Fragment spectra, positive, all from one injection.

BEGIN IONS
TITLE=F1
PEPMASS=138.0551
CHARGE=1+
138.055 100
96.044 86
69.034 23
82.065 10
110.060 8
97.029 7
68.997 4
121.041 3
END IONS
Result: The ion is C7H8NO2+. May be an in-source fragment. It comes off at 1.1 min. Collision energy 32.
Peak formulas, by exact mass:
  m/z 68.997 C3HO2+
  m/z 69.034 C4H5O+
  m/z 82.065 C5H8N+
  m/z 96.044 C5H6NO+
  m/z 97.029 C5H5O2+
  m/z 110.060 C6H8NO+
  m/z 138.055 C7H8NO2+ precursor

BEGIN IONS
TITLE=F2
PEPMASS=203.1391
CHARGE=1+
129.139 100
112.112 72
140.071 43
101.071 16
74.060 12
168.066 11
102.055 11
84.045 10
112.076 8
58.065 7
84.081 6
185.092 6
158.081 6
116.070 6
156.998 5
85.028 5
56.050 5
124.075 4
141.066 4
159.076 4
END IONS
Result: The ion is C9H19N2O3+. It comes off at 1.1 min. Collision energy 32.
Peak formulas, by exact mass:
  m/z 56.050 C3H6N+
  m/z 58.065 C3H8N+
  m/z 74.060 C3H8NO+
  m/z 84.045 C4H6NO+
  m/z 84.081 C5H10N+
  m/z 85.028 C4H5O2+
  m/z 101.071 C4H9N2O+
  m/z 102.055 C4H8NO2+
  m/z 112.076 C6H10NO+
  m/z 112.112 C7H14N+
  m/z 116.070 C5H10NO2+
  m/z 129.139 C7H17N2+
  m/z 140.071 C7H10NO2+
  m/z 158.081 C7H12NO3+

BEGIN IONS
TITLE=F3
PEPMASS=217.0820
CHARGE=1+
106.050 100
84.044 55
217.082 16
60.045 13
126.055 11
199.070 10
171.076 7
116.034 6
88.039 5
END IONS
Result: The ion is C8H13N2O5+. Likely class: Carboxylic acids and derivatives. It comes off at 1.1 min. Collision energy 32.
Peak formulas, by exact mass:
  m/z 60.045 C2H6NO+
  m/z 84.044 C4H6NO+
  m/z 88.039 C3H6NO2+
  m/z 106.050 C3H8NO3+
  m/z 116.034 C4H6NO3+
  m/z 126.055 C6H8NO2+
  m/z 171.076 C7H11N2O3+
  m/z 217.082 C8H13N2O5+ precursor

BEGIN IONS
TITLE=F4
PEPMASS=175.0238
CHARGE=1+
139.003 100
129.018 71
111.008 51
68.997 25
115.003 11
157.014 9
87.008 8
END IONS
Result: The ion is C6H7O6+. May be an in-source fragment. It comes off at 1.1 min. Collision energy 32.
Peak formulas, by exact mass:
  m/z 68.997 C3HO2+
  m/z 87.008 C3H3O3+
  m/z 111.008 C5H3O3+
  m/z 115.003 C4H3O4+
  m/z 129.018 C5H5O4+
  m/z 157.014 C6H5O5+

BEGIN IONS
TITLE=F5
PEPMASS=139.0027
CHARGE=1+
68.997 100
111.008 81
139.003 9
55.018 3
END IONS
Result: The ion is C6H3O4+. It comes off at 1.2 min. Collision energy 32.
Peak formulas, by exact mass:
  m/z 68.997 C3HO2+
  m/z 111.008 C5H3O3+
  m/z 139.003 C6H3O4+ precursor
Possible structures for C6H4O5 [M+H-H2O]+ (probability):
  2-hydroxy-6-oxopyran-4-carboxylic acid, O=C(O)c1cc(O)oc(=O)c1, p=5%
  4-hydroxy-6-oxopyran-3-carboxylic acid, O=C(O)c1coc(=O)cc1O, p=5%
  4-hydroxy-6-oxopyran-2-carboxylic acid, O=C(O)c1cc(O)cc(=O)o1, p=4%
  something else, p=86%

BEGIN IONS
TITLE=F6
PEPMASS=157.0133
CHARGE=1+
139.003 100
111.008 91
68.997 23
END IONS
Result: The ion is C6H5O5+. May be an in-source fragment. It comes off at 1.1 min. Collision energy 32.
Peak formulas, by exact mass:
  m/z 68.997 C3HO2+
  m/z 111.008 C5H3O3+

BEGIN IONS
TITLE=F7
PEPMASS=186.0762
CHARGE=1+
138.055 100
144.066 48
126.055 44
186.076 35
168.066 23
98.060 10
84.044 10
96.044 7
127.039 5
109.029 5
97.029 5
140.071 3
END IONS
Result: The ion is C8H12NO4+. Likely class: Organooxygen compounds. It comes off at 1.1 min. Collision energy 32.
Peak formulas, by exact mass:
  m/z 84.044 C4H6NO+
  m/z 96.044 C5H6NO+
  m/z 97.029 C5H5O2+
  m/z 98.060 C5H8NO+
  m/z 109.029 C6H5O2+
  m/z 126.055 C6H8NO2+
  m/z 127.039 C6H7O3+
  m/z 138.055 C7H8NO2+
  m/z 144.066 C6H10NO3+
  m/z 168.066 C8H10NO3+
  m/z 186.076 C8H12NO4+ precursor

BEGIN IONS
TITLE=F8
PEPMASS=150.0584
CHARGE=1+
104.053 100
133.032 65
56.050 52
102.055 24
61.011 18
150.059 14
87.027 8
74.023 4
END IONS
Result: [M+H]+, C5H11NO2S, CSCCC(N)C(=O)O, Methionine [level 2]. Belongs to Carboxylic acids and derivatives. It comes off at 1.1 min. Collision energy 32.
Peak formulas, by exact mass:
  m/z 56.050 C3H6N+
  m/z 61.011 C2H5S+
  m/z 74.023 C2H4NO2+
  m/z 87.027 C4H7S+
  m/z 102.055 C4H8NO2+
  m/z 104.053 C4H10NS+
  m/z 133.032 C5H9O2S+
  m/z 150.059 C5H12NO2S+ precursor

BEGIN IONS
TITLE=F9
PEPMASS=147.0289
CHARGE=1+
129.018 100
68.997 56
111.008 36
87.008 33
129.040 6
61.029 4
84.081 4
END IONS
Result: The ion is C5H7O5+. May be an in-source fragment. It comes off at 1.1 min. Collision energy 32.
Peak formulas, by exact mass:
  m/z 61.029 C2H5O2+
  m/z 68.997 C3HO2+
  m/z 87.008 C3H3O3+
  m/z 111.008 C5H3O3+
  m/z 129.018 C5H5O4+

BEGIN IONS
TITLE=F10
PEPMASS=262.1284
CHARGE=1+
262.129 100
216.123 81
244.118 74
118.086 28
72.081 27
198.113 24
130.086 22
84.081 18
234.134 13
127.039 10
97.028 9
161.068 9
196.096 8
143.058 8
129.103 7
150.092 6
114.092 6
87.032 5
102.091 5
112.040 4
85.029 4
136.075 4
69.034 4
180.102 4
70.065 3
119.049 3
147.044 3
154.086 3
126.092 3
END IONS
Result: The ion is C11H20NO6+. Likely class: Carboxylic acids and derivatives. It comes off at 1.2 min. Collision energy 32.
Peak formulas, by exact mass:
  m/z 69.034 C4H5O+
  m/z 72.081 C4H10N+
  m/z 84.081 C5H10N+
  m/z 85.029 C4H5O2+
  m/z 97.028 C5H5O2+
  m/z 102.091 C5H12NO+
  m/z 112.040 C5H6NO2+
  m/z 114.092 C6H12NO+
  m/z 118.086 C5H12NO2+
  m/z 127.039 C6H7O3+
  m/z 130.086 C6H12NO2+
  m/z 136.075 C8H10NO+
  m/z 150.092 C9H12NO+
  m/z 180.102 C10H14NO2+
  m/z 196.096 C10H14NO3+
  m/z 198.113 C10H16NO3+
  m/z 216.123 C10H18NO4+
  m/z 234.134 C10H20NO5+
  m/z 244.118 C11H18NO5+
  m/z 262.129 C11H20NO6+ precursor

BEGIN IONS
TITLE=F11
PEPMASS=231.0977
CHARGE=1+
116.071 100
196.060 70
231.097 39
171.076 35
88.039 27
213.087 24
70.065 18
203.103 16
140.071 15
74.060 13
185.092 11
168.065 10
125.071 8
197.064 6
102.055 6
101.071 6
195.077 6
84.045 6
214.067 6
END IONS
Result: The ion is C9H15N2O5+. Likely class: Carboxylic acids and derivatives. It comes off at 1.1 min. Collision energy 32.
Peak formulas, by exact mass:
  m/z 70.065 C4H8N+
  m/z 74.060 C3H8NO+
  m/z 84.045 C4H6NO+
  m/z 88.039 C3H6NO2+
  m/z 101.071 C4H9N2O+
  m/z 102.055 C4H8NO2+
  m/z 116.071 C5H10NO2+
  m/z 125.071 C6H9N2O+
  m/z 140.071 C7H10NO2+
  m/z 168.065 C8H10NO3+
  m/z 171.076 C7H11N2O3+
  m/z 185.092 C8H13N2O3+
  m/z 195.077 C9H11N2O3+
  m/z 196.060 C9H10NO4+
  m/z 203.103 C8H15N2O4+
  m/z 213.087 C9H13N2O4+
  m/z 231.097 C9H15N2O5+ precursor

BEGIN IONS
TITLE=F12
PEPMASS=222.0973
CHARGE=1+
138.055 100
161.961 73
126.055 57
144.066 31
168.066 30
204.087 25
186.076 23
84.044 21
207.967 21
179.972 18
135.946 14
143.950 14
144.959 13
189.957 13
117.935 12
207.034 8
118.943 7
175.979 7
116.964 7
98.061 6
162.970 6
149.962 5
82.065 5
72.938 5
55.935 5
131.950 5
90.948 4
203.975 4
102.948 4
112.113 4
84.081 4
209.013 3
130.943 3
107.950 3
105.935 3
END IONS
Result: Likely formula C8H15NO6 ([M+H]+, ion C8H16NO6+). It comes off at 1.1 min. Collision energy 32.
Peak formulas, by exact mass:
  m/z 82.065 C5H8N+
  m/z 84.044 C4H6NO+
  m/z 98.061 C5H8NO+
  m/z 126.055 C6H8NO2+
  m/z 138.055 C7H8NO2+
  m/z 144.066 C6H10NO3+
  m/z 168.066 C8H10NO3+
  m/z 186.076 C8H12NO4+
  m/z 204.087 C8H14NO5+
Possible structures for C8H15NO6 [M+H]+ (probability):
  N-acetylglucosamine, CC(=O)NC1C(O)OC(CO)C(O)C1O, p=10%
  N-Acetyl-D-Mannosamine, CC(=O)NC(C=O)C(O)C(O)C(O)CO, p=9%
  something else, p=81%

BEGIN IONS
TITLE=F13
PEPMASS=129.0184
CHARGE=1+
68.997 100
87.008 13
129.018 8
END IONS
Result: The ion is C5H5O4+. May be an in-source fragment. It comes off at 1.1 min. Collision energy 32.
Peak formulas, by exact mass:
  m/z 68.997 C3HO2+
  m/z 87.008 C3H3O3+
  m/z 129.018 C5H5O4+ precursor

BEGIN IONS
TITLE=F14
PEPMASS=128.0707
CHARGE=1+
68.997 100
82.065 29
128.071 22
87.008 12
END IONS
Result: Likely formula C6H9NO2 ([M+H]+, ion C6H10NO2+). It comes off at 1.1 min. Collision energy 32.
Peak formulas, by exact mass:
  m/z 68.997 C3HO2+
  m/z 82.065 C5H8N+
  m/z 128.071 C6H10NO2+ precursor

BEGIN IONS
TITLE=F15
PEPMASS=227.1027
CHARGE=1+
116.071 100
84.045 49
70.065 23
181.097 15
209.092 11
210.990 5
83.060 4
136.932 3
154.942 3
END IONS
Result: [M+H]+ of PyroGlu-Pro (C10H14N2O4); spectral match. O=C1CCC(C(=O)N2CCCC2C(=O)O)N1 Isomers are not excluded. It comes off at 1.1 min. Collision energy 32.
Peak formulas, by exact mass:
  m/z 70.065 C4H8N+ pyrrolinium (proline/pyrrolidine immonium)
  m/z 84.045 C4H6NO+ (*C1CCC(=O)N1)
  m/z 116.071 C5H10NO2+
  m/z 181.097 C9H13N2O2+
  m/z 209.092 C10H13N2O3+

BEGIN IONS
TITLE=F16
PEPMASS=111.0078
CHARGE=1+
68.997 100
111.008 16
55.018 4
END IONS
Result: The ion is C5H3O3+. It comes off at 1.1 min. Collision energy 32.
Peak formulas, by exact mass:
  m/z 55.018 C3H3O+
  m/z 68.997 C3HO2+
  m/z 111.008 C5H3O3+ precursor

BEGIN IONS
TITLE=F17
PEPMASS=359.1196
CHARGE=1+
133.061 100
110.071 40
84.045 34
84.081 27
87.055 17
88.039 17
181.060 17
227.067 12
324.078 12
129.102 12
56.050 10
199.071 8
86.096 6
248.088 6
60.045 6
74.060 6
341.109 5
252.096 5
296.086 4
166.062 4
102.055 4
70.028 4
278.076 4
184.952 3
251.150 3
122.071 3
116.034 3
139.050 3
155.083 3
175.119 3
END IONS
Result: Likely formula C13H18N4O8 ([M+H]+, ion C13H19N4O8+). It comes off at 1.2 min. Collision energy 32.
Peak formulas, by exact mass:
  m/z 56.050 C3H6N+
  m/z 60.045 C2H6NO+
  m/z 74.060 C3H8NO+
  m/z 84.045 C4H6NO+
  m/z 84.081 C5H10N+
  m/z 86.096 C5H12N+
  m/z 87.055 C3H7N2O+
  m/z 88.039 C3H6NO2+
  m/z 102.055 C4H8NO2+
  m/z 110.071 C5H8N3+
  m/z 129.102 C6H13N2O+
  m/z 133.061 C4H9N2O3+
  m/z 166.062 C7H8N3O2+
  m/z 181.060 C8H9N2O3+
  m/z 199.071 C8H11N2O4+
  m/z 227.067 C9H11N2O5+
  m/z 248.088 C8H14N3O6+
  m/z 341.109 C13H17N4O7+
Possible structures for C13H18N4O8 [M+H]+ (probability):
  NC(=O)CC(NC(=O)C(CC(=O)O)NC(=O)C1CCC(=O)N1)C(=O)O (in silico), p=19%
  something else, p=81%

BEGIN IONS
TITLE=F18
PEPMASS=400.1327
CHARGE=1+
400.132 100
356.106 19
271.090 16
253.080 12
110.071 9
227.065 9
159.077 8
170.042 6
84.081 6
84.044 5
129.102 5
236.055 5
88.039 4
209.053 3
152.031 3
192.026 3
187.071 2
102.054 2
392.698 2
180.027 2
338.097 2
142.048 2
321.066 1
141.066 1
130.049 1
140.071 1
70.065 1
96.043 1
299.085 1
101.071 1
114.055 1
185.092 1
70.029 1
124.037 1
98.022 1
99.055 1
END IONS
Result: Likely formula C14H23N3O9 ([M+Na]+, ion C14H23N3NaO9+). It comes off at 1.1 min. Collision energy 32.
Peak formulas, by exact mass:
  m/z 70.029 C3H4NO+
  m/z 70.065 C4H8N+
  m/z 84.044 C4H6NO+
  m/z 84.081 C5H10N+
  m/z 88.039 C3H6NO2+
  m/z 96.043 C3H7NNaO+
  m/z 99.055 C4H7N2O+
  m/z 101.071 C4H9N2O+
  m/z 102.054 C4H8NO2+
  m/z 110.071 C5H8N3+
  m/z 114.055 C5H8NO2+
  m/z 124.037 C4H7NNaO2+
  m/z 129.102 C6H13N2O+
  m/z 140.071 C7H10NO2+
  m/z 141.066 C6H9N2O2+
  m/z 142.048 C4H9NNaO3+
  m/z 159.077 C6H11N2O3+
  m/z 170.042 C5H9NNaO4+
  m/z 180.027 C6H7NNaO4+
  m/z 185.092 C8H13N2O3+
  m/z 187.071 C7H11N2O4+
  m/z 192.026 C7H7NNaO4+
  m/z 209.053 C7H10N2NaO4+
  m/z 236.055 C11H10NO5+
  m/z 253.080 C9H14N2NaO5+
  m/z 271.090 C9H16N2NaO6+
  m/z 299.085 C10H16N2NaO7+
  m/z 338.097 C12H17N3NaO7+
  m/z 356.106 C12H19N3NaO8+
  m/z 400.132 C14H23N3NaO9+ precursor
Possible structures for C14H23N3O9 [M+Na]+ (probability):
  Thr-Glu-Glu, CC(O)C(N)C(=O)NC(CCC(=O)O)C(=O)NC(CCC(=O)O)C(=O)O, p=44%
  something else, p=56%

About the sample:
Source: Homo sapiens
Mass spectrometer: Thermo Q Exactive HF-X Orbitrap
Clinical group: low semen quality
Material: seminal plasma
Birth outcome: Live birth
Sample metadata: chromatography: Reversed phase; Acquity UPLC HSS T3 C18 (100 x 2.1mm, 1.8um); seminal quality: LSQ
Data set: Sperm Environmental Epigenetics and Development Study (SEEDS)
